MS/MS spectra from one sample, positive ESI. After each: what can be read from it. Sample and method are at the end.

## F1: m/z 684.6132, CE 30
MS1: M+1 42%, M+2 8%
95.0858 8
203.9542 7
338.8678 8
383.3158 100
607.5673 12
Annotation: Likely formula C41H78O6 ([M+NH4]+, ion C41H82NO6+). Class: Glycerolipids. Estimated probability 0.99. Retention 1179 s.

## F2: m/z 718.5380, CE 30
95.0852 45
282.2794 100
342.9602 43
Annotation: The ion is C39H77NO8P+. Class: Glycerophospholipids. Estimated probability 0.99. Retention 1181 s.

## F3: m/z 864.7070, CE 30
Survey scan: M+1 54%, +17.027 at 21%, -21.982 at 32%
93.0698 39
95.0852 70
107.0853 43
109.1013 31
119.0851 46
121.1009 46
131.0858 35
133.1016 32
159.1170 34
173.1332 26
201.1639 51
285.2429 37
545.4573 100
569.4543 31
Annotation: The ion is C55H94NO6+. Class: Glycerolipids. Estimated probability 0.99. Retention 1186 s.

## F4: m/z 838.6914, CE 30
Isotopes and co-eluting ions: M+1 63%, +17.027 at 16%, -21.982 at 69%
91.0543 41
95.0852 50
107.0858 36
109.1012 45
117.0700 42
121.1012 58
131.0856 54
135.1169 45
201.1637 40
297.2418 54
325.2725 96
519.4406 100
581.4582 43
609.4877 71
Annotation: The ion is C53H92NO6+. Class: Glycerolipids. Estimated probability 1.00. Retention 1189 s.

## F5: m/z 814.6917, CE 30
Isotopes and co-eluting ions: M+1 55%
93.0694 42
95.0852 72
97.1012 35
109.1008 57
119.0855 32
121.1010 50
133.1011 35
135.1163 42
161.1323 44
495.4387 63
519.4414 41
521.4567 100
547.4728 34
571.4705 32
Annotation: [M+NH4]+ of TG 48:5, C51H88O6 (rule-based lipid annotation). Retention 1191 s.

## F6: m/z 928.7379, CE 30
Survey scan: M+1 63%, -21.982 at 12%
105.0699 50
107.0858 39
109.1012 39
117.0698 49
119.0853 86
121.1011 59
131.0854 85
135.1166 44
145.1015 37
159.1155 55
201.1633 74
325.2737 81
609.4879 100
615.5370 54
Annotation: The ion is C60H98NO6+. Class: Glycerolipids. Estimated probability 1.00. Retention 1191 s.

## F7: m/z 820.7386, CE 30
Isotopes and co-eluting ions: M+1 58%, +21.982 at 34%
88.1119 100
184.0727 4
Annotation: The ion is C51H98NO6+. Class: Glycerolipids. Estimated probability 0.99. Retention 1191 s.

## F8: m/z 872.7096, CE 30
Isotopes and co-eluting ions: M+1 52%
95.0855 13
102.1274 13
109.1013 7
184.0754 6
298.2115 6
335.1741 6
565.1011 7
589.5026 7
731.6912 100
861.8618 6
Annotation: The ion is C50H99NO8P+. Class: Glycerophospholipids. Estimated probability 0.96. Retention 1193 s.

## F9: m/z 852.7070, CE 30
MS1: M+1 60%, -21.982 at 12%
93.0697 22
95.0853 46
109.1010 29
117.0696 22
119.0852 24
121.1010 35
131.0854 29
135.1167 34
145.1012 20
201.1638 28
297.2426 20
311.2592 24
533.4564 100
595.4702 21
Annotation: The ion is C54H94NO6+. Class: Glycerolipids. Estimated probability 0.99. Retention 1194 s.

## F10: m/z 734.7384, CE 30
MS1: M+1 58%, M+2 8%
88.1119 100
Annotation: Level 4: C48H96NO3+. Retention 1197 s.

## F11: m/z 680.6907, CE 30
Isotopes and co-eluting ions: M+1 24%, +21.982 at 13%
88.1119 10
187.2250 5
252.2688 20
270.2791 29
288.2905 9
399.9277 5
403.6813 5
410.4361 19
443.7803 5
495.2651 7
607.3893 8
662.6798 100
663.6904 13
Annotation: Likely formula C44H89NO3 ([M+H]+, ion C44H90NO3+). Class: Sphingolipids. Estimated probability 0.96. Retention 1197 s.

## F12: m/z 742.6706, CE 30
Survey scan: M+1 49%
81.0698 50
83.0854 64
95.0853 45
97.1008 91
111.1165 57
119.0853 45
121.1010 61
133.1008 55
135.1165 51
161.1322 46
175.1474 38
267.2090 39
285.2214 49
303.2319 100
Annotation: Likely formula C48H84O4 ([M+NH4]+, ion C48H88NO4+). Estimated probability 0.87. Retention 1198 s.

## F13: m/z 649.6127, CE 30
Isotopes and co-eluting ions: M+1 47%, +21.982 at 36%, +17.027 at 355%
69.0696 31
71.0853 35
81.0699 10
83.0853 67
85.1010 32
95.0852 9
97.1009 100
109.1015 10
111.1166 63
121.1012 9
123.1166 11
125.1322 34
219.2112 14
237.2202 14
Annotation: Best ion formula, uncertain: C42H81O4+. Estimated probability 0.80. Retention 1199 s.

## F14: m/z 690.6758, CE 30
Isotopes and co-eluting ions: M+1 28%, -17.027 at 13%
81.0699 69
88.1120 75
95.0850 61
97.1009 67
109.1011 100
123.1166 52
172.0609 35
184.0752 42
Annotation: Formula only (level 4): ion C45H88NO3+; adduct uncertain. Retention 1199 s.

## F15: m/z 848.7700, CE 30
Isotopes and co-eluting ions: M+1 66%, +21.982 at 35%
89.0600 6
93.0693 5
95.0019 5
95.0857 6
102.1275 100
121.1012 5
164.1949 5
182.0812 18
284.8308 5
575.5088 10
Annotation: The ion is C53H102NO6+. Class: Glycerolipids. Estimated probability 0.92. Retention 1202 s.

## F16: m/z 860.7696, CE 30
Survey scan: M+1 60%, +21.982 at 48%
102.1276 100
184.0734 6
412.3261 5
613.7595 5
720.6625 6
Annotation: The ion is C54H102NO6+. Estimated probability 0.90. Retention 1208 s.

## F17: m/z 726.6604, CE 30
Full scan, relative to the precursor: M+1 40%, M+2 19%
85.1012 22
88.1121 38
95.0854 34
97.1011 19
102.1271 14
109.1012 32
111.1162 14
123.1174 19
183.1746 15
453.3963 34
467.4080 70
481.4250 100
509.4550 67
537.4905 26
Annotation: The ion is C44H88NO6+. Class: Glycerolipids. Estimated probability 1.00. Retention 1208 s.

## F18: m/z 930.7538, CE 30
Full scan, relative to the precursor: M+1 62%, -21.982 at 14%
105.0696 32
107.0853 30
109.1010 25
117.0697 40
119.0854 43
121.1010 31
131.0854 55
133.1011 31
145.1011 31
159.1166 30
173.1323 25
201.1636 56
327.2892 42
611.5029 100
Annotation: Likely formula C60H96O6 ([M+NH4]+, ion C60H100NO6+). Class: Glycerolipids. Estimated probability 1.00. Retention 1212 s.

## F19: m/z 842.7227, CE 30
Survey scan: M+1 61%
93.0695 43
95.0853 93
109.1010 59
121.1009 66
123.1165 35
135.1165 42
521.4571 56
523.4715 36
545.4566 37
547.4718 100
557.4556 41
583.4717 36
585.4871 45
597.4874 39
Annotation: The ion is C53H96NO6+. Class: Glycerolipids. Estimated probability 0.99. Retention 1215 s.

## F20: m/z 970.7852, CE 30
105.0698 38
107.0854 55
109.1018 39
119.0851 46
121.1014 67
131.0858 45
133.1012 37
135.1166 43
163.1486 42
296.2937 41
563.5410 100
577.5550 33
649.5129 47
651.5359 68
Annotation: The ion is C63H104NO6+. Class: Glycerolipids. Estimated probability 1.00. Retention 1216 s.

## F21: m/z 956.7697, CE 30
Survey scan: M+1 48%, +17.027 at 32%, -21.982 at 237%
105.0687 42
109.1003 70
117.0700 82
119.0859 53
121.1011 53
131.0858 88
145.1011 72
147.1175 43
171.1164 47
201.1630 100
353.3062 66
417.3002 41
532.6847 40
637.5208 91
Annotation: The ion is C62H102NO6+. Class: Glycerolipids. Estimated probability 0.99. Retention 1218 s.

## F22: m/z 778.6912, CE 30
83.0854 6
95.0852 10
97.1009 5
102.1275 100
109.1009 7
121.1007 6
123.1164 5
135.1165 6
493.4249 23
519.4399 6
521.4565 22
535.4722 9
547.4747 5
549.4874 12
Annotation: The ion is C48H92NO6+. Class: Glycerolipids. Estimated probability 1.00. Retention 1224 s.

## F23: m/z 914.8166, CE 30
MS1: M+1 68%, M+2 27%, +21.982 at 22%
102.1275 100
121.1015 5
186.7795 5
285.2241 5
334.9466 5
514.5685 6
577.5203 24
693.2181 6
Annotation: The ion is C58H108NO6+. Class: Glycerolipids. Estimated probability 0.92. Retention 1228 s.

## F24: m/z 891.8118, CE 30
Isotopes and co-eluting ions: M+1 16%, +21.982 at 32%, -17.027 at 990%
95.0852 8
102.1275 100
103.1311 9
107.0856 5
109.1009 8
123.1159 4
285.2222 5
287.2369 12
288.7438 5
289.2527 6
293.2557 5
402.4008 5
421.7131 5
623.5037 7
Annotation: The ion is C55H107N2O6+. Another ion of the same compound would help confirm this. Estimated probability 0.95. Retention 1230 s.

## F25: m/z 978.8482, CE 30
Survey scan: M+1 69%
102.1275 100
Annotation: The ion is C63H112NO6+. Estimated probability 0.91. Retention 1232 s.

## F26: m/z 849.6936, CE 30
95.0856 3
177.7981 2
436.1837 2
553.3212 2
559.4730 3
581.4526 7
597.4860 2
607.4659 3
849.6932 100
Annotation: Best ion formula, uncertain: C53H94NaO6+. Retention 1234 s.

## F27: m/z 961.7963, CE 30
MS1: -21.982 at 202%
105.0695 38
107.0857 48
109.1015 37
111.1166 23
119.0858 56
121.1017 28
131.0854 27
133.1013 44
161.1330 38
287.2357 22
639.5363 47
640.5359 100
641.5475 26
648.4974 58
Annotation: The ion is C61H105N2O6+. Another ion of the same compound would help confirm this. Estimated probability 0.96. Retention 1238 s.

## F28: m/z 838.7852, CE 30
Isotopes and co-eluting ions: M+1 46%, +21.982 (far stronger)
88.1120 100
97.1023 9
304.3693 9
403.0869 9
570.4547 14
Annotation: The ion is C52H104NO6+. Class: Glycerolipids. Estimated probability 0.94. Retention 1238 s.

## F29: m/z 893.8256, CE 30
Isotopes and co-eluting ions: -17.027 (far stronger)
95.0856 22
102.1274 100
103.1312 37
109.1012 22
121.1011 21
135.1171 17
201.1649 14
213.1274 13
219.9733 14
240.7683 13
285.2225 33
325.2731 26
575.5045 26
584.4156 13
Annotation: The ion is C55H109N2O6+. Another ion of the same compound would help confirm this. Estimated probability 0.94. Retention 1239 s.

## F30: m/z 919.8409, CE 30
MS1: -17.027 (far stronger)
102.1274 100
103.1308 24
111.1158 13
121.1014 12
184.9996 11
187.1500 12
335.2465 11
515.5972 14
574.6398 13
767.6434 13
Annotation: The ion is C57H111N2O6+. Another ion of the same compound would help confirm this. Estimated probability 0.92. Retention 1239 s.

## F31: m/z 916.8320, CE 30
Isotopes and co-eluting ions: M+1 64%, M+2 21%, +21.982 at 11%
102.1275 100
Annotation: The ion is C58H110NO6+. Class: Glycerolipids. Estimated probability 0.91. Retention 1241 s.

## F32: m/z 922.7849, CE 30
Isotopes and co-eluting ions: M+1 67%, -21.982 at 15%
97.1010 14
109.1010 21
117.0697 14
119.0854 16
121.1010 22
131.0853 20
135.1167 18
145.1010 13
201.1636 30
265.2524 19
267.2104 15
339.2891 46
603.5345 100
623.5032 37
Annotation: [M+NH4]+ of TG 56:7, C59H100O6 (rule-based lipid annotation). Retention 1243 s.

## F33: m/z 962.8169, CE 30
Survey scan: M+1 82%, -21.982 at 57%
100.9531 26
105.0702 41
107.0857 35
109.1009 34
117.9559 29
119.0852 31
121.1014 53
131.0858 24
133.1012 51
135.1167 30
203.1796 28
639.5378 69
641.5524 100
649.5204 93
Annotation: The ion is C62H108NO6+. Class: Glycerolipids. Estimated probability 0.99. Retention 1251 s.

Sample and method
Source: Caenorhabditis elegans
MS platform: Thermo Orbitrap ID-X Tribrid
Sample: time: day 1 adult; genotype: osm-8(dr170) ptr-23(dr180) double mutant; material: whole worms (day 1 adults); method: positive mode lipidomics, C18; medium: NGM plates with OP50, 51 mM NaCl; sample source: C.Elegans tissue
Study: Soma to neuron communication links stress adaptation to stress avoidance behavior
